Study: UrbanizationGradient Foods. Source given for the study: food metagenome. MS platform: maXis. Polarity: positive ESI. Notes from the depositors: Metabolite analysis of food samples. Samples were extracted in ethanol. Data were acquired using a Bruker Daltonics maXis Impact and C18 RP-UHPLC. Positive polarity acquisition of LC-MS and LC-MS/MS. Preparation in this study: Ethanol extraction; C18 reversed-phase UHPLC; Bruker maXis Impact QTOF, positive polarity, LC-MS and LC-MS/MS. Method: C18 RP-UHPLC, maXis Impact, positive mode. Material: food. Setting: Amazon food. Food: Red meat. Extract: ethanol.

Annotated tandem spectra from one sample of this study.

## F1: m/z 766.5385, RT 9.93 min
625.5189 100 C41H69O4+
184.0732 45 C5H15NO4P+
626.5224 39
341.3062 19 C21H41O3+
123.0411 13
627.5263 10
342.3078 8
209.0778 8
181.0847 6 C10H13O3+
764.5203 6
179.0686 5
197.0785 5
237.1090 5
623.5033 5
339.2914 5
137.0562 5
119.0861 4 C9H11+
253.1041 4
Annotation: Composition C43H77NO8P+; not identified further. Class: Glycerophospholipids.

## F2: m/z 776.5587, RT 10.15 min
184.0733 100 C5H15NO4P+
387.2893 50 C25H39O3+
389.3036 17 C25H41O3+
388.2920 16
390.2767 16
385.2742 10 C25H37O3+
635.5406 9 C43H71O3+
197.0786 7
636.5469 7 C39H75NO3P+
121.1007 6 C9H13+
185.0772 6
209.0789 5
123.0418 5
774.6012 5
237.1105 4
193.0819 4
181.0822 4
Annotation: Composition C45H79NO7P+; not identified further. Class: Glycerophospholipids.

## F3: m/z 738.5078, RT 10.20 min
597.4894 100 C39H65O4+
598.4938 40
601.5191 37 C39H69O4+
602.5216 9
599.4961 8
184.0730 8 C5H15NO4P+
209.0792 6
123.1164 6 C9H15+
95.0850 6 C7H11+
137.0583 5
123.0409 5
197.0780 5
211.0959 5 C11H15O4+
253.1045 5
237.1107 5
263.2356 4 C18H31O+
181.0837 4
337.2734 4 C21H37O3+
Annotation: Composition C41H73NO8P+; not identified further. Class: Glycerophospholipids.

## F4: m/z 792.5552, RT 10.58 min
651.5341 100 C43H71O4+
652.5381 53
653.5409 16
184.0733 15 C5H15NO4P+
209.0775 8
137.0576 6
341.3054 6 C21H41O3+
123.0414 6
354.2782 6 C24H36NO+
197.0804 5 C10H13O4+
181.0836 5
237.1102 5
415.1941 4
329.1561 4
105.0701 4 C8H9+
Annotation: Composition C45H79NO8P+; not identified further. Class: Glycerophospholipids.

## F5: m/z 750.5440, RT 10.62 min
387.2885 100 C25H39O3+
361.2738 74 C23H37O3+
123.0418 32
359.2577 30 C23H35O3+
184.0729 27 C5H15NO4P+
388.2935 27
364.2635 26 C25H34NO+
390.2760 19 C20H41NO4P+
362.2761 19
237.1095 19
197.0782 18
109.1009 17 C8H13+
609.5264 17
267.1205 17
121.1006 16 C9H13+
137.0570 16
209.0777 14
255.1235 14
195.0992 13
283.1150 12
387.1972 12
392.2929 12
271.1130 11
223.0940 11
341.1562 11
311.1442 11
119.0859 11 C9H11+
133.0988 11
Annotation: Composition C43H77NO7P+; not identified further. Class: Glycerophospholipids.

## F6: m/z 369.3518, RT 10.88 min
147.1165 100 C11H15+
161.1325 64 C12H17+
109.1011 39 C8H13+
135.1166 36 C10H15+
369.3524 31 precursor
133.1009 28 C10H13+
175.1483 24 C13H19+
95.0856 23 C7H11+
119.0853 22 C9H11+
105.0701 21 C8H9+
107.0855 21 C8H11+
121.1017 18 C9H13+
215.1798 18 C16H23+
149.1323 17 C11H17+
81.0698 17 C6H9+
123.1168 15 C9H15+
237.1102 15
159.1163 14 C12H15+
93.0695 13 C7H9+
123.0806 11
91.0541 11 C7H7+
201.1638 11 C15H21+
137.1323 11 C10H17+
203.1794 11 C15H23+
173.1311 10
163.1471 10 C12H19+
189.1645 9 C14H21+
123.0419 9
Annotation: Composition C27H45+; not identified further. Class: Steroids and steroid derivatives.

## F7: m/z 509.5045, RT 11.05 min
254.2471 100 C16H32NO+
282.2787 95 C18H36NO+
255.2498 24
226.2157 22 C14H28NO+
299.3059 21 C18H39N2O+
283.2813 18
310.3096 16 C20H40NO+
271.2743 14 C16H35N2O+
281.2945 13 C18H37N2+
209.0781 13
253.2632 11 C16H33N2+
123.0409 10
193.0830 10
507.3293 8
97.0647 8 C6H9O+
237.1111 7
109.1019 7 C8H13+
121.1019 6 C9H13+
123.0804 6 C8H11O+
507.2990 5
221.1154 5
195.1032 5
123.1182 5
223.0936 5
111.0444 5 C6H7O2+
137.0582 5
109.0652 5 C7H9O+
277.1762 5
Annotation: Ion C32H65N2O2+, likely [M+H]+ of C32H64N2O2; structure open.

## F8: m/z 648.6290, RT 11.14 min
264.2682 100 C18H34N+
265.2724 19
282.2796 18 C18H36NO+
252.2679 9 C17H34N+
630.6172 7 C42H80NO2+
283.2822 5
123.0415 5
Annotation: ceramide; Cer 18:1;O2/24:1; C42H81NO3; [M+H]+.

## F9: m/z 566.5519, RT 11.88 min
264.2686 100 C18H34N+
282.2787 21 C18H36NO+
265.2717 21
252.2692 12 C17H34N+
283.2809 6
310.3114 5 C20H40NO+
Annotation: Lipid: Cer 18:1;O2/18:0 (C36H71NO3, [M+H]+).

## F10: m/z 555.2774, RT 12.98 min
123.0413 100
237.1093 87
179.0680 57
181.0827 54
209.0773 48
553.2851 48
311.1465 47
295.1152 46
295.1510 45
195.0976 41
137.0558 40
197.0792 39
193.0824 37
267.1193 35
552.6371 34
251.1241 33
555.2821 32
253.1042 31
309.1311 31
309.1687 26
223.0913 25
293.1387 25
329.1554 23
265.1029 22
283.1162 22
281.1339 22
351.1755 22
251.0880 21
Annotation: Not annotated.

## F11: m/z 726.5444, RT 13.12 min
337.2732 100 C21H37O3+
339.2895 39 C21H39O3+
338.2781 19
390.2749 18 C20H41NO4P+
585.5250 13 C39H69O3+
542.4891 11
666.4813 11
340.2948 10
123.0416 10
184.0725 9 C5H15NO4P+
237.1093 9
388.2621 7
589.5195 7 C38H69O4+
137.0565 7
181.0811 6
543.4935 6 C40H63+
367.1721 6
391.2824 6 C24H39O4+
95.0853 6 C7H11+
209.0773 6
586.5331 5 C35H73NO3P+
292.3002 5 C20H38N+
329.1581 5
81.0702 5 C6H9+
223.0941 5
369.1863 5
109.1008 5 C8H13+
323.1454 5
Annotation: Composition C41H77NO7P+; not identified further. Class: Glycerophospholipids.
